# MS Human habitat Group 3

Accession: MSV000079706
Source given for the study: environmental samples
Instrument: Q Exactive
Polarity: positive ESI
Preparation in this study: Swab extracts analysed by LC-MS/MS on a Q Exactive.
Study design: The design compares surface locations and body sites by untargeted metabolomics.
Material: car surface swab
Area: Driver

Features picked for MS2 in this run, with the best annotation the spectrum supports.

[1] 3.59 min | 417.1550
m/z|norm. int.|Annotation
99.0445|0.36|C5H7O2+
163.0753|0.15|C10H11O2+
167.0703|1.00|C9H11O3+
173.0598|0.21|C11H9O2+
181.0495|0.63|C9H9O4+
191.0703|0.46|C11H11O3+
283.2028|0.16|
299.2003|0.18|
301.2160|0.14|
417.1612|0.18|
Interpretation: Composition C22H25O8+; not identified further. (p = 0.96)

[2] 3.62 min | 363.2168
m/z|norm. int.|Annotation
107.0859|0.23|C8H11+
123.0807|0.40|C8H11O+
135.0806|0.81|C9H11O+
135.1169|0.26|C10H15+
149.0961|0.75|C10H13O+
167.0703|0.40|C9H11O3+
227.1793|0.45|C17H23+
245.1900|1.00|C17H25O+
246.1933|0.23|
363.2160|0.39|precursor
Interpretation: Likely formula C21H30O5 ([M+H]+, ion C21H31O5+). (p = 0.98).
Candidates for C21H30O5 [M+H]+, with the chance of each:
- CC1(COC(=O)CCC(=O)O)CCCC2(C)C3CCC(=O)C=C3CCC12 (0.09)
- C=CC1CCC23CCC(=O)C2C(C(C)CC3)C(OC(=O)COC(C)=O)C1 (0.06)
- none of these (0.85)

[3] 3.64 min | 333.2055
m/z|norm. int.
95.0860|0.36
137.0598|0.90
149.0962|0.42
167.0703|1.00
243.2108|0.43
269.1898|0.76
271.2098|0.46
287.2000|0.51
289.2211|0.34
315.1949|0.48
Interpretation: No confident match or formula.

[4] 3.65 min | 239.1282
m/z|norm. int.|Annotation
81.0704|0.03|
95.0496|0.05|C6H7O+
95.0860|0.04|C7H11+
105.0339|1.00|C7H5O+
106.0372|0.09|
121.1012|0.03|
163.0753|0.91|C10H11O2+
164.0787|0.14|
174.9914|0.05|
193.0019|0.05|
Interpretation: Likely formula C13H18O4 ([M+H]+, ion C13H19O4+). Likely class: Benzene and substituted derivatives. (p = 0.94)

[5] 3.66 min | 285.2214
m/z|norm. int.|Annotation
95.0861|0.10|C7H11+
147.0804|0.12|C10H11O+
149.0961|0.13|C10H13O+
159.0805|0.09|C11H11O+
159.1169|0.08|C12H15+
175.1118|0.35|C12H15O+
189.1273|1.00|C13H17O+
190.1307|0.18|
201.1273|0.18|C14H17O+
203.1431|0.12|C14H19O+
Interpretation: Composition C20H29O+; not identified further. Likely class: Prenol lipids. (p = 0.91)
